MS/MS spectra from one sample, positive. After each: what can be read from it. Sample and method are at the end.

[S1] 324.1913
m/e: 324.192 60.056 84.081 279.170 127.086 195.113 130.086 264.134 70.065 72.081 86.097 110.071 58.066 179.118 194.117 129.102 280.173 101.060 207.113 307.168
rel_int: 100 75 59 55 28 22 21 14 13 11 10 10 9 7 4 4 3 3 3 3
Ion formula probably C16H26N3O4+. Eluted at 0.4 min.
Peak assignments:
324.192: C16H26N3O4+ precursor
279.170: C15H23N2O3+
264.134: C13H18N3O3+
207.113: C11H15N2O2+
195.113: C10H15N2O2+
194.117: C11H16NO2+
179.118: C10H15N2O+
130.086: C6H12NO2+
129.102: C6H13N2O+
127.086: C6H11N2O+
110.071: C5H8N3+
101.060: C5H9O2+
86.097: C5H12N+
84.081: C5H10N+
72.081: C4H10N+
70.065: C4H8N+
58.066: C3H8N+

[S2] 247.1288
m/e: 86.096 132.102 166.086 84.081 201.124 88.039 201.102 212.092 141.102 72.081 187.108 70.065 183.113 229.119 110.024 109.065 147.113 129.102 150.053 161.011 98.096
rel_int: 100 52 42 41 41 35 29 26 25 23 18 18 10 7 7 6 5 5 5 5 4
[M+H]+ of C10H18N2O5. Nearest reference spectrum aspartylleucine, CC(C)CC(NC(=O)C(N)CC(=O)O)C(=O)O; the fit is partial, so an isomer is as likely. (Organic acids and derivatives > Carboxylic acids and derivatives). Eluted at 0.6 min.
Peak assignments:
229.119: C10H17N2O4+
212.092: C10H14NO4+
201.124: C9H17N2O3+
187.108: C8H15N2O3+
183.113: C9H15N2O2+
166.086: C9H12NO2+
141.102: C7H13N2O+
132.102: C6H14NO2+
129.102: C6H13N2O+
110.024: C5H4NO2+
88.039: C3H6NO2+
86.096: C5H12N+
84.081: C5H10N+
72.081: C4H10N+
70.065: C4H8N+

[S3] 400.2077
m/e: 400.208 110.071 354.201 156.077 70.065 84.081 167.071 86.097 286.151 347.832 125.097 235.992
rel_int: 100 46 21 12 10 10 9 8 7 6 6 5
Ion formula probably C18H30N3O7+. Another ion of the same compound would help confirm this. Eluted at 1.9 min.
Peak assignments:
400.208: C18H30N3O7+ precursor
354.201: C17H28N3O5+
286.151: C13H22N2O5+•
167.071: C9H11O3+
156.077: C6H10N3O2+
125.097: C8H13O+
110.071: C5H8N3+
86.097: C5H12N+
84.081: C5H10N+
70.065: C4H8N+

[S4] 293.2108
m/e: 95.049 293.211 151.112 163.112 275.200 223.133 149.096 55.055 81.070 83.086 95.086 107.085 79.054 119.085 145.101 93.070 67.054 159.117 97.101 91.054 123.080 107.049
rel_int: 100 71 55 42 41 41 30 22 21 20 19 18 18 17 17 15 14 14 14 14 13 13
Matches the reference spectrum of FA 18:3;O2: C18H30O4, ion [M+H-H2O]+. Class: fatty acid. Eluted at 3.0 min.
Peak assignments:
293.211: C18H29O3+ precursor
275.200: C18H27O2+
223.133: C13H19O3+
163.112: C11H15O+
159.117: C12H15+
149.096: C10H13O+
145.101: C11H13+
123.080: C8H11O+
119.085: C9H11+
107.085: C8H11+
107.049: C7H7O+
97.101: C7H13+
95.086: C7H11+
95.049: C6H7O+
93.070: C7H9+
91.054: C7H7+
83.086: C6H11+
81.070: C6H9+
79.054: C6H7+
67.054: C5H7+
55.055: C4H7+

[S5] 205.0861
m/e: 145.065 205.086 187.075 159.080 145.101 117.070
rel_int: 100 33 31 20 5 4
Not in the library, but it fragments like 7,8-dihydroxy-3,5,7-trimethyl-8H-isochromen-6-one (CC1=CC2=C(C)C(=O)C(C)(O)C(O)C2=CO1) offset by -18.0106 = -H2O. That gives C12H13O3+. Treat the relationship as a lead only. Eluted at 3.3 min.
Peak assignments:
205.086: C12H13O3+ precursor
187.075: C12H11O2+
159.080: C11H11O+
145.065: C10H9O+
117.070: C9H9+

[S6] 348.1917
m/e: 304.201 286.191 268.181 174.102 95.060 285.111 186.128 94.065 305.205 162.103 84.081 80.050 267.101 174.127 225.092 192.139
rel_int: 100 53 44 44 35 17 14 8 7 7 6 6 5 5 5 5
C18H26N3O4+ fits the precursor and fragments; [M+H]+ of C18H25N3O4. Structure not assigned. Eluted at 3.3 min.
Peak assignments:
304.201: C17H26N3O2+
286.191: C17H24N3O+
268.181: C17H22N3+
225.092: C15H13O2+
192.139: C12H18NO+
186.128: C13H16N+
174.127: C12H16N+
174.102: C10H12N3+
162.103: C9H12N3+
95.060: C5H7N2+
94.065: C6H8N+
84.081: C5H10N+
80.050: C5H6N+

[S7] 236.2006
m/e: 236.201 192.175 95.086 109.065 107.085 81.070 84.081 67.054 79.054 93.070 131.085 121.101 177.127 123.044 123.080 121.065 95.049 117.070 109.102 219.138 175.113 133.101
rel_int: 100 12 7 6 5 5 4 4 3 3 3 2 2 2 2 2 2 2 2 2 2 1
The ion is C15H26NO+. Eluted at 3.4 min.
Peak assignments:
236.201: C15H26NO+ precursor
192.175: C13H22N+
177.127: C12H17O+
133.101: C10H13+
123.080: C8H11O+
121.101: C9H13+
121.065: C8H9O+
117.070: C9H9+
109.102: C8H13+
109.065: C7H9O+
107.085: C8H11+
95.086: C7H11+
95.049: C6H7O+
93.070: C7H9+
84.081: C5H10N+
81.070: C6H9+
79.054: C6H7+
67.054: C5H7+

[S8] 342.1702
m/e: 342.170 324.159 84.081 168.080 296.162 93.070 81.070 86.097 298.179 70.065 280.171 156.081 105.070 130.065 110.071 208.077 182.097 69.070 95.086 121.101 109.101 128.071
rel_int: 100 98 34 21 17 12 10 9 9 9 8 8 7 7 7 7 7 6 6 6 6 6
The ion is C20H24NO4+. Eluted at 3.6 min.
Peak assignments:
342.170: C20H24NO4+ precursor
324.159: C20H22NO3+
298.179: C19H24NO2+
182.097: C13H12N+
168.080: C12H10N+
156.081: C11H10N+
130.065: C9H8N+
128.071: C6H10NO2+
121.101: C9H13+
109.101: C8H13+
105.070: C8H9+
95.086: C7H11+
93.070: C7H9+
86.097: C5H12N+
84.081: C5H10N+
81.070: C6H9+
70.065: C4H8N+
69.070: C5H9+

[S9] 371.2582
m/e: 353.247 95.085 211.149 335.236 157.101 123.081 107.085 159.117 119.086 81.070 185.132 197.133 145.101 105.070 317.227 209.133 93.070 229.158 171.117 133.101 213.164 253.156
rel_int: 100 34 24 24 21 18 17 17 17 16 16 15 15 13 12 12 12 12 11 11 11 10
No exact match. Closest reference: cholic acid, CC(CCC(=O)O)C1CCC2C3C(O)CC4CC(O)CCC4(C)C3CC(O)C12C ([M+H-2H2O]+ 373.2737), shifted by -2.0157 (-H2). That gives C24H35O3+. The formula is firmer than the structure. Eluted at 3.7 min.
Peak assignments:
353.247: C24H33O2+
335.236: C24H31O+
317.227: C24H29+
213.164: C16H21+
209.133: C16H17+
197.133: C15H17+
185.132: C14H17+
171.117: C13H15+
159.117: C12H15+
157.101: C12H13+
145.101: C11H13+
133.101: C10H13+
119.086: C9H11+
107.085: C8H11+
105.070: C8H9+
95.085: C7H11+
93.070: C7H9+
81.070: C6H9+

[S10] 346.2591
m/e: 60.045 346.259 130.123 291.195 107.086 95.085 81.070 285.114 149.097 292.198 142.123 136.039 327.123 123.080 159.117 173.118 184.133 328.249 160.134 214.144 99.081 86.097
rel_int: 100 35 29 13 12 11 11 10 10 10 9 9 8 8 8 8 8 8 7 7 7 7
Ion formula probably C18H36NO5+. Eluted at 3.7 min.
Peak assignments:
346.259: C18H36NO5+ precursor
328.249: C18H34NO4+
214.144: C11H20NO3+
184.133: C10H18NO2+
173.118: C9H17O3+
160.134: C8H18NO2+
159.117: C12H15+
149.097: C10H13O+
142.123: C8H16NO+
136.039: C7H6NO2+
130.123: C7H16NO+
123.080: C8H11O+
107.086: C8H11+
99.081: C6H11O+
95.085: C7H11+
86.097: C5H12N+
81.070: C6H9+
60.045: C2H6NO+
Structure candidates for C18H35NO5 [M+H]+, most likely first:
Broussonetine C, O=C(CCCO)CCCCCCCCCC1NC(CO)C(O)C1O: 0.22
Broussonetine D, O=C(CCCCO)CCCCCCCCC1NC(CO)C(O)C1O: 0.08
O=C(O)CC(O)CCCCCCCCCC1CCC(O)C(CO)N1 (in silico): 0.03
none of these: 0.67

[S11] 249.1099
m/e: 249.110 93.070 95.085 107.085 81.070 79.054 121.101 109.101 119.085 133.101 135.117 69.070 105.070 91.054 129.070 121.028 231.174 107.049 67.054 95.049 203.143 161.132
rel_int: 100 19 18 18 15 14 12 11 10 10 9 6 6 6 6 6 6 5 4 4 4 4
C12H18NaO4+; most likely C12H18O4 as [M+Na]+. No structure assigned. Eluted at 3.9 min.
Peak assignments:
249.110: C12H18NaO4+ precursor
135.117: C10H15+
133.101: C10H13+
129.070: C10H9+
121.101: C9H13+
121.028: C7H5O2+
119.085: C9H11+
109.101: C8H13+
107.085: C8H11+
107.049: C7H7O+
105.070: C8H9+
95.085: C7H11+
95.049: C6H7O+
93.070: C7H9+
91.054: C7H7+
81.070: C6H9+
79.054: C6H7+
69.070: C5H9+
67.054: C5H7+

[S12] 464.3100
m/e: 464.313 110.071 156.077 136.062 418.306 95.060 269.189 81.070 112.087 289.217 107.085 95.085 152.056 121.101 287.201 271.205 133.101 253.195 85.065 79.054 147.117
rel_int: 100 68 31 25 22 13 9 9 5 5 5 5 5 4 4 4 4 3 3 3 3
The ion is C25H42N3O5+. Class: Carboxylic acids and derivatives. Eluted at 4.4 min.
Peak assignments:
464.313: C25H42N3O5+ precursor
418.306: C24H40N3O3+
289.217: C19H29O2+
287.201: C19H27O2+
271.205: C19H27O+
269.189: C19H25O+
253.195: C19H25+
156.077: C6H10N3O2+
152.056: C4H10NO5+
147.117: C11H15+
133.101: C10H13+
121.101: C9H13+
112.087: C5H10N3+
110.071: C5H8N3+
107.085: C8H11+
95.085: C7H11+
95.060: C5H7N2+
85.065: C5H9O+
81.070: C6H9+
79.054: C6H7+

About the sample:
Species: Mus musculus
MS platform: Q Exactive
Treatment: MV
Sleep: sleep deprivation
Time: necropsy
Material: stool
Latitude and longitude as deposited: 42.06 N, 87.67 W
Extract: methanol-water (1:1)
Method: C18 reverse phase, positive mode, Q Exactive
Strain: C57BL/6N
Study: ONR Primary - Stool
Keywords: sleep, GNPS, ONR, Stool, Metabolomics
Repository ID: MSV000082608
